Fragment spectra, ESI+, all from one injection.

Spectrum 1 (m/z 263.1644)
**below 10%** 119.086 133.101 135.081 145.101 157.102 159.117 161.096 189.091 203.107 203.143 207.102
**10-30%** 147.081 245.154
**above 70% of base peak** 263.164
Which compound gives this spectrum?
The ion is C16H23O3+. Eluted at 8.1 min.
Peak assignments: m/z 119.086 C9H11+; m/z 135.081 C9H11O+; m/z 147.081 C10H11O+; m/z 157.102 C12H13+; m/z 159.117 C12H15+; m/z 161.096 C11H13O+; m/z 189.091 C12H13O2+ (loss of C4H10O); m/z 203.107 C13H15O2+ (loss of C3H8O); m/z 203.143 C14H19O+ (loss of C2H4O2); m/z 207.102 C12H15O3+ (loss of C4H8); m/z 245.154 C16H21O2+ (loss of H2O); m/z 263.164 precursor

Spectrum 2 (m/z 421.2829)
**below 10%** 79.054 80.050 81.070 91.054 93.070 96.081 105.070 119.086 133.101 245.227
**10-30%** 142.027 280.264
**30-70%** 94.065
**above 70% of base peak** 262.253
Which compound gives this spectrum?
C20H42N2O5P+; most likely C20H41N2O5P as [M+H]+. No structure assigned. Eluted at 8.1 min.
Candidates for C20H41N2O5P [M+H]+, with the chance of each: CCCCCCCCCC=CCCC=CC(O)C(N)COP(=O)(O)OCCN (in silico) 16%; not listed 84%
Peak assignments: m/z 80.050 C5H6N+; m/z 81.070 C6H9+; m/z 91.054 C7H7+; m/z 93.070 C7H9+; m/z 94.065 C6H8N+; m/z 96.081 C6H10N+; m/z 105.070 C8H9+; m/z 119.086 C9H11+; m/z 142.027 C2H9NO4P+; m/z 245.227 C18H29+; m/z 262.253 C18H32N+; m/z 280.264 C18H34NO+

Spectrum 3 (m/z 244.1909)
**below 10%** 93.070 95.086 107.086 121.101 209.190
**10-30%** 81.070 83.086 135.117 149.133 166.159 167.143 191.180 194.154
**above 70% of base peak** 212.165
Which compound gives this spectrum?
C13H26NO3+; most likely C13H25NO3 as [M+H]+. No structure assigned. Eluted at 8.1 min.
Peak assignments: m/z 81.070 C6H9+; m/z 83.086 C6H11+; m/z 93.070 C7H9+; m/z 95.086 C7H11+; m/z 107.086 C8H11+; m/z 135.117 C10H15+; m/z 149.133 C11H17+ (loss of C2H9NO3); m/z 166.159 C11H20N+ (loss of C2H6O3); m/z 167.143 C11H19O+ (loss of C2H7NO2); m/z 194.154 C12H20NO+ (loss of CH6O2); m/z 212.165 C12H22NO2+ (loss of CH4O)

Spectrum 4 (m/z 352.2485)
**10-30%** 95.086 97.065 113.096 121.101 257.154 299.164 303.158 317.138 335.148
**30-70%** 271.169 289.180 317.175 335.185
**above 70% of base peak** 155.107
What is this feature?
C20H34NO4+; most likely C20H30O4 as [M+NH4]+. No structure assigned. Eluted at 8.2 min.
Peak assignments: m/z 95.086 C7H11+; m/z 97.065 C6H9O+; m/z 113.096 C7H13O+; m/z 155.107 C9H15O2+; m/z 257.154 C17H21O2+ (loss of C3H13NO2); m/z 271.169 C18H23O2+ (loss of C2H11NO2); m/z 289.180 C18H25O3+ (loss of C2H9NO)

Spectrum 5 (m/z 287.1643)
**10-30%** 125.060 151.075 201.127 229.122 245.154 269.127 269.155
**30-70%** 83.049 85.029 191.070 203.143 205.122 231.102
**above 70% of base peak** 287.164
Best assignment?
The ion is C18H23O3+. Eluted at 8.2 min.
Peak assignments: m/z 83.049 C5H7O+; m/z 85.029 C4H5O2+; m/z 125.060 C7H9O2+; m/z 151.075 C9H11O2+; m/z 191.070 C11H11O3+ (loss of C7H12); m/z 201.127 C14H17O+ (loss of C4H6O2); m/z 203.143 C14H19O+ (loss of C4H4O2); m/z 205.122 C13H17O2+ (loss of C5H6O); m/z 229.122 C15H17O2+ (loss of C3H6O); m/z 231.102 C14H15O3+ (loss of C4H8); m/z 245.154 C16H21O2+ (loss of C2H2O); m/z 269.155 C18H21O2+ (loss of H2O); m/z 287.164 precursor

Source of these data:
Source given for the study: Ocean Environmental Samples
Acquired on: Q Exactive
Study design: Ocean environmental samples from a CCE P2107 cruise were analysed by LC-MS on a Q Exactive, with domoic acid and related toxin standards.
Method: Q Exactive
Setting: ocean, CCE P2107 cruise
Title: 220420 CCEP2107JA EnvMetabOrbi
MassIVE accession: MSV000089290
